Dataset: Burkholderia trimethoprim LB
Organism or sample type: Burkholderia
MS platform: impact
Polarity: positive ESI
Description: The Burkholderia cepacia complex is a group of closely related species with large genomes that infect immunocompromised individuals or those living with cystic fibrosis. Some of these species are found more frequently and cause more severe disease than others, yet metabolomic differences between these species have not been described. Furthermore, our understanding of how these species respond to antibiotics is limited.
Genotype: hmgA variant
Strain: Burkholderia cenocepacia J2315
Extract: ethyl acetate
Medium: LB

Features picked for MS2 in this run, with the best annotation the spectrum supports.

{"spectrum": "F1", "charge_state": "1+", "precursor_mz": 169.0975, "rt_sec": 79, "ions": {"72.0807": [9, "C4H10N+ (loss of C4H3NO2)"], "86.0958": [10, "C5H12N+ (loss of C3HNO2)"], "99.0550": [30, "C4H7N2O+ (loss of C4H6O)"], "113.1070": [53, "C6H13N2+ (loss of C2O2)"], "115.0535": 6, "124.1119": 6, "126.0908": [7, "C7H12NO+ (loss of HNCO)"], "141.1023": [100, "C7H13N2O+ (loss of CO)"], "142.1056": 7, "169.0966": [26, "C8H13N2O2+ precursor"]}}
Ion formula C8H13N2O2+; adduct and structure open.

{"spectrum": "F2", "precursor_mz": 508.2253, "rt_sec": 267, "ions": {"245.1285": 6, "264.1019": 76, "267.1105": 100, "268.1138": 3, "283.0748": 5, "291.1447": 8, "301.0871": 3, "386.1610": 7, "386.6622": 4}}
Not annotated.

{"spectrum": "F3", "charge_state": "1+", "precursor_mz": 195.0625, "rt_sec": 288, "ions": {"70.0647": [14, "C4H8N+"], "78.9670": [75, "CH3S2+"], "98.0602": [11, "C5H8NO+ (loss of CH7NS2)"], "100.0760": [14, "C5H10NO+ (loss of CH5NS2)"], "106.9982": [100, "C3H7S2+ (loss of C3H8N2O)"], "118.0317": [45, "C4H8NOS+ (loss of C2H7NS)"], "124.0250": [34, "C3H10NS2+ (loss of C3H5NO)"], "147.0582": [53, "C5H11N2OS+ (loss of CH4S)"], "178.0349": [18, "C6H12NOS2+ (loss of NH3)"], "195.0620": [60, "C6H15N2OS2+ precursor"]}}
Ion formula C6H15N2OS2+; adduct and structure open.

{"spectrum": "F4", "charge_state": "1+", "precursor_mz": 255.1140, "rt_sec": 306, "ions": {"110.0598": [21, "C6H8NO+"], "138.0549": [100, "C7H8NO2+"], "139.0583": 5, "255.1131": [10, "C15H15N2O2+ precursor"]}}
C15H15N2O2+; most likely C15H14N2O2 as [M+H]+. No structure assigned.
Structure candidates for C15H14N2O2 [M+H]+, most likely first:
  O=C1NCCC=C1CC(=O)c1c[nH]c2ccccc12, p=0.09
  Cn1cc(O)c(=O)cc1Cn1cc2ccccc2c1 (in silico), p=0.04
  not listed, p=0.87

{"spectrum": "F5", "charge_state": "1+", "precursor_mz": 358.1771, "rt_sec": 307, "ions": {"97.0760": [28, "C5H9N2+"], "107.0488": [11, "C7H7O+"], "136.0753": [17, "C8H10NO+"], "137.0709": [16, "C7H9N2O+"], "151.1228": [9, "C9H15N2+"], "243.1125": [9, "C14H15N2O2+"], "260.1393": [46, "C14H18N3O2+ (loss of C5H6O2)"], "261.1407": 7, "330.1822": 9, "358.1761": [100, "C19H24N3O4+ precursor"]}}
C19H24N3O4+; most likely C19H23N3O4 as [M+H]+. No structure assigned.

{"spectrum": "F6", "charge_state": "1+", "precursor_mz": 187.0868, "rt_sec": 321, "ions": {"91.0540": [9, "C7H7+ (loss of C4H4N2O)"], "93.0442": [4, "C5H5N2+ (loss of C6H6O)"], "117.0579": [3, "C8H7N+•"], "119.0490": [10, "C8H7O+ (loss of C3H4N2)"], "120.0448": [7, "C7H6NO+ (loss of C4H5N)"], "142.0652": [3, "C10H8N+ (loss of CH3NO)"], "159.0921": [5, "C10H11N2+ (loss of CO)"], "160.0755": [4, "C10H10NO+ (loss of HCN)"], "187.0864": [100, "C11H11N2O+ precursor"]}}
Ion formula C11H11N2O+; adduct and structure open.
Structure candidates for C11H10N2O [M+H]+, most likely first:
  4-(2-methylpyrimidin-4-yl)phenol, Cc1nccc(-c2ccc(O)cc2)n1, p=0.06
  2-(6-methylpyrimidin-4-yl)phenol, Cc1cc(-c2ccccc2O)ncn1, p=0.05
  Cc1cnc(-c2ccc(O)cc2)cn1 (in silico), p=0.03
  not listed, p=0.86

{"spectrum": "F7", "charge_state": "1+", "precursor_mz": 241.1707, "rt_sec": 367, "ions": {"91.0535": [10, "C7H7+"], "124.1122": [5, "C8H14N+"], "185.1080": [8, "C12H13N2+ (loss of C4H8)"], "186.1153": [7, "C12H14N2+•"], "241.1696": [100, "C16H21N2+ precursor"]}}
Ion formula C16H21N2+; adduct and structure open.

{"spectrum": "F8", "charge_state": "1+", "precursor_mz": 241.0980, "rt_sec": 395, "ions": {"120.0446": [12, "C7H6NO+"], "146.0596": [7, "C9H8NO+ (loss of C5H5NO)"], "167.0602": [66, "C11H7N2+ (loss of C3H6O2)"], "169.0766": [20, "C11H9N2+ (loss of C3H4O2)"], "185.0713": [22, "C11H9N2O+ (loss of C3H4O)"], "193.0756": [21, "C13H9N2+ (loss of CH4O2)"], "211.0863": [72, "C13H11N2O+ (loss of CH2O)"], "212.0895": 8, "223.0863": [37, "C14H11N2O+ (loss of H2O)"], "241.0969": [100, "C14H13N2O2+ precursor"]}}
C14H13N2O2+; most likely C14H12N2O2 as [M+H]+. No structure assigned.
Structure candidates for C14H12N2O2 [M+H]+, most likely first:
  3-hydroxy-1-(9H-pyrido[3,4-b]indol-1-yl)propan-1-one, O=C(CCO)c1nccc2c1[nH]c1ccccc12 (in silico), p=0.19
  not listed, p=0.81

{"spectrum": "F9", "charge_state": "1+", "precursor_mz": 329.0669, "rt_sec": 463, "ions": {"169.0651": [19, "C12H9O+"], "177.0177": [12, "C9H5O4+"], "197.0598": [30, "C13H9O2+"], "240.0413": [20, "C14H8O4+•"], "253.0485": [10, "C15H9O4+ (loss of C2H4O3)"], "255.0650": [19, "C15H11O4+ (loss of C2H2O3)"], "283.0602": [100, "C16H11O5+ (loss of CH2O2)"], "284.0629": 11, "296.0315": 31, "311.0544": [31, "C17H11O6+ (loss of H2O)"]}}
C17H13O7+; most likely C17H12O7 as [M+H]+. No structure assigned.

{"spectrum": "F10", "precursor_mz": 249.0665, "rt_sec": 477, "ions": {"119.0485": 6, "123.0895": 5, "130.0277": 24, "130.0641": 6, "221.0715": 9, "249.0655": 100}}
Unassigned.

{"spectrum": "F11", "charge_state": "1+", "precursor_mz": 283.1186, "rt_sec": 520, "ions": {"81.0334": 3, "91.0540": [11, "C7H7+"], "93.0690": 3, "111.0438": 2, "119.0489": [100, "C8H7O+"], "120.0519": 8, "129.0535": 3, "137.0590": 4, "265.1071": 4, "283.1183": [10, "C14H19O6+ precursor"]}}
Ion C14H19O6+; neutral C14H18O6, RDBE 6; structure open.

{"spectrum": "F12", "charge_state": "1+", "precursor_mz": 293.0930, "rt_sec": 570, "ions": {"205.0765": [100, "C14H9N2+ (loss of C3H4O3)"], "206.0797": 14, "233.0718": 69, "234.0755": 14, "261.0656": [27, "C16H9N2O2+ (loss of CH4O)"], "279.0763": [15, "C16H11N2O3+ (loss of CH2)"], "291.1458": 9, "293.0917": [53, "C17H13N2O3+ precursor"]}}
C17H13N2O3+; most likely C17H12N2O3 as [M+H]+. No structure assigned.
Structure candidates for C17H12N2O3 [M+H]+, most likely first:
  Phaitanthrin e, COC(=O)c1c2ccccc2n2c(=O)c3ccccc3[nH]c12, p=0.08
  COC(=O)c1cc(O)c2nccc3c2c1Nc1ccccc1-3 (in silico), p=0.07
  COC(=O)c1cccc2c1[nH]c1c(=O)c3ccccc3[nH]c12, p=0.06
  methyl 1-(furan-3-yl)-9H-pyrido[3,4-b]indole-3-carboxylate, COC(=O)c1cc2c([nH]c3ccccc32)c(-c2ccoc2)n1, p=0.04
  not listed, p=0.75

{"spectrum": "F13", "charge_state": "1+", "precursor_mz": 470.2892, "rt_sec": 629, "ions": {"69.0695": [4, "C5H9+"], "75.0440": [7, "C3H7O2+"], "83.0857": [10, "C6H11+"], "97.1014": [8, "C7H13+"], "98.9842": [6, "H4O4P+"], "111.1168": [4, "C8H15+"], "216.0623": 4, "329.2685": [100, "C19H37O4+"], "330.2726": 19, "470.2876": [19, "C21H45NO8P+ precursor"]}}
Ion formula C21H45NO8P+; adduct and structure open.

{"spectrum": "F14", "charge_state": "1+", "precursor_mz": 497.2890, "rt_sec": 681, "ions": {"81.0695": [7, "C6H9+"], "83.0853": [8, "C6H11+"], "95.0854": [5, "C7H11+"], "97.1005": [4, "C7H13+"], "98.9841": [12, "H4O4P+"], "155.0104": [11, "C3H8O5P+"], "325.2736": [100, "C20H37O3+"], "326.2776": 22, "461.2664": [7, "C23H42O7P+ (loss of 2 H2O)"], "479.2825": 5}}
C23H46O9P+; most likely C23H45O9P as [M+H]+. No structure assigned.

{"spectrum": "F15", "charge_state": "1+", "precursor_mz": 480.3099, "rt_sec": 692, "ions": {"76.0756": [7, "C3H10NO+"], "83.0853": [6, "C6H11+"], "95.0853": [5, "C7H11+"], "121.1020": [5, "C9H13+"], "161.0921": 4, "230.0806": 5, "325.2735": [96, "C20H37O3+"], "326.2773": 17, "462.2973": [16, "C23H45NO6P+ (loss of H2O)"], "480.3073": [100, "C23H47NO7P+ precursor"]}}
C23H47NO7P+; most likely C23H46NO7P as [M+H]+. No structure assigned.
Structure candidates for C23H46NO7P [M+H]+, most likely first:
  CCCCCCCC=CCCCCCCCC(=O)OCC(O)COP(=O)(O)OCCNC (in silico), p=0.15
  CCCCCCC1CC1CCCCCCCC(=O)OCC(O)COP(=O)(O)OCCNC (in silico), p=0.04
  not listed, p=0.81

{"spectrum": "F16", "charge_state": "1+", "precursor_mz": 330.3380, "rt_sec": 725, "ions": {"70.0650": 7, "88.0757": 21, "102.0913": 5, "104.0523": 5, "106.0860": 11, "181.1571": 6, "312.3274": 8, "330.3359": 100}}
Ion formula C20H44NO2+; adduct and structure open. Class: Fatty Acyls.

{"spectrum": "F17", "charge_state": "1+", "precursor_mz": 823.6067, "rt_sec": 740, "ions": {"90.0549": [28, "C3H8NO2+"], "263.2372": [7, "C18H31O+"], "281.2480": [5, "C18H33O2+"], "323.2588": [6, "C20H35O3+"], "352.2854": [13, "C21H38NO3+"], "370.2957": [10, "C21H40NO4+"], "394.2961": [23, "C23H40NO4+"], "395.3000": 5, "412.3063": [100, "C23H42NO5+"], "413.3096": 25}}
Ion formula C46H83N2O10+; adduct and structure open.

{"spectrum": "F18", "charge_state": "1+", "precursor_mz": 411.3597, "rt_sec": 786, "ions": {"70.0650": [89, "C4H8N+"], "71.0685": 5, "112.0756": [65, "C6H10NO+"], "113.0792": 5, "129.1022": [21, "C6H13N2O+"], "147.1126": [16, "C6H15N2O2+"], "393.3470": [100, "C24H45N2O2+ (loss of H2O)"], "394.3511": 22, "411.3576": [34, "C24H47N2O3+ precursor"]}}
C24H47N2O3+; most likely C24H46N2O3 as [M+H]+. No structure assigned.

{"spectrum": "F19", "charge_state": "1+", "precursor_mz": 229.2169, "rt_sec": 850, "ions": {"71.0853": [8, "C5H11+"], "83.0856": [6, "C6H11+"], "85.1012": [12, "C6H13+"], "89.0594": 28, "95.0855": [14, "C7H11+"], "97.1006": [12, "C7H13+"], "103.0752": [27, "C5H11O2+"], "117.0913": [9, "C6H13O2+"], "131.1061": [7, "C7H15O2+ (loss of C7H14)"], "229.2162": [100, "C14H29O2+ precursor"]}}
Ion formula C14H29O2+; adduct and structure open.

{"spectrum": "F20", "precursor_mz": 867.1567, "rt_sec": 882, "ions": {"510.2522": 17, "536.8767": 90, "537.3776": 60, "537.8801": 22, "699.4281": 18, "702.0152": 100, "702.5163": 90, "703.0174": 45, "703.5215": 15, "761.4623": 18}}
Unknown.

{"spectrum": "F21", "charge_state": "1+", "precursor_mz": 744.5556, "rt_sec": 1118, "ions": {"83.0855": [37, "C6H11+"], "95.0854": [61, "C7H11+"], "97.1008": [31, "C7H13+"], "109.1011": [43, "C8H13+"], "353.3036": [24, "C22H41O3+"], "603.5342": [60, "C39H71O4+"], "604.5375": 32, "607.5283": [100, "C38H71O5+"], "608.5344": 32, "744.5514": [51, "C41H79NO8P+ precursor"]}}
Fragments are those of a phosphatidylethanolamine. Mass fits PE 36:2, C41H78NO8P, as [M+H]+.

{"spectrum": "F22", "charge_state": "1+", "precursor_mz": 724.4940, "rt_sec": 1130, "ions": {"81.0696": [15, "C6H9+"], "91.0541": [32, "C7H7+"], "95.0854": [25, "C7H11+"], "97.1011": [13, "C7H13+"], "105.0696": [14, "C8H9+"], "131.0856": [25, "C10H11+"], "551.5043": [14, "C35H67O4+"], "583.4731": [100, "C38H63O4+"], "584.4761": 50, "724.4910": [66, "C40H71NO8P+ precursor"]}}
Lipid: PE 35:5 (C40H70NO8P, [M+H]+).

{"spectrum": "F23", "charge_state": "1+", "precursor_mz": 484.4377, "rt_sec": 1177, "ions": {"81.0703": 4, "100.0754": [5, "C5H10NO+"], "118.0860": [6, "C5H12NO2+"], "123.1166": [5, "C9H15+"], "142.1225": [100, "C8H16NO+"], "143.1266": 7, "174.1488": [22, "C9H20NO2+"], "311.2944": [31, "C20H39O2+"], "312.2973": 6, "484.4359": [40, "C29H58NO4+ precursor"]}}
Ion formula probably C29H58NO4+.

{"spectrum": "F24", "charge_state": "1+", "precursor_mz": 623.5377, "rt_sec": 1277, "ions": {"70.0651": [29, "C4H8N+"], "115.0864": [100, "C5H11N2O+"], "116.0704": [24, "C5H10NO2+"], "116.0895": 7, "133.0972": [8, "C5H13N2O2+"], "351.3026": 5, "352.2862": 8, "369.3141": 5, "622.0284": 11, "623.5350": [63, "C37H71N2O5+ precursor"]}}
C37H71N2O5+; most likely C37H70N2O5 as [M+H]+. No structure assigned.
Structure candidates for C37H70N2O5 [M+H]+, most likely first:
  CCCCCCC=CCCCCCCCC(=O)OC(CCCCCCCCCCCCC)CC(=O)NC(CCCN)C(=O)O (in silico), p=0.12
  CCCCCCC=CCCCCCCCC(=O)OC(CCCCCCCC)CCCCCCC(=O)NC(CCCN)C(=O)O, p=0.10
  CCCCCCC=CCCCCCCCC(=O)OC(CCCCCCC)CCCCCCCC(=O)NC(CCCN)C(=O)O (in silico), p=0.03
  not listed, p=0.75

{"spectrum": "F25", "charge_state": "1+", "precursor_mz": 623.5365, "rt_sec": 1305, "ions": {"70.0650": [21, "C4H8N+"], "83.0858": [4, "C6H11+"], "115.0865": [100, "C5H11N2O+"], "116.0708": [20, "C5H10NO2+"], "133.0970": [8, "C5H13N2O2+"], "351.3000": [8, "C21H39N2O2+"], "352.2856": 11, "622.0278": 15, "623.5349": [43, "C37H71N2O5+ precursor"]}}
C37H71N2O5+; most likely C37H70N2O5 as [M+H]+. No structure assigned. Class: Carboxylic acids and derivatives.
Structure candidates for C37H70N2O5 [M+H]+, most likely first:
  CCCCCCC=CCCCCCCCC(=O)OC(CCCCCCCCCCCCC)CC(=O)NC(CCCN)C(=O)O (in silico), p=0.12
  CCCCCCC=CCCCCCCCC(=O)OC(CCCCCCCC)CCCCCCC(=O)NC(CCCN)C(=O)O, p=0.10
  CCCCCCC=CCCCCCCCC(=O)OC(CCCCCCC)CCCCCCCC(=O)NC(CCCN)C(=O)O (in silico), p=0.03
  not listed, p=0.75

{"spectrum": "F26", "charge_state": "1+", "precursor_mz": 758.5712, "rt_sec": 1368, "ions": {"81.0695": [32, "C6H9+"], "83.0853": [27, "C6H11+"], "95.0856": [42, "C7H11+"], "97.1012": [24, "C7H13+"], "109.1011": [28, "C8H13+"], "121.1013": [24, "C9H13+"], "135.1169": [26, "C10H15+"], "603.5350": [100, "C39H71O4+"], "604.5388": 41, "758.5685": [94, "C42H81NO8P+ precursor"]}}
Ion formula C42H81NO8P+; adduct and structure open.
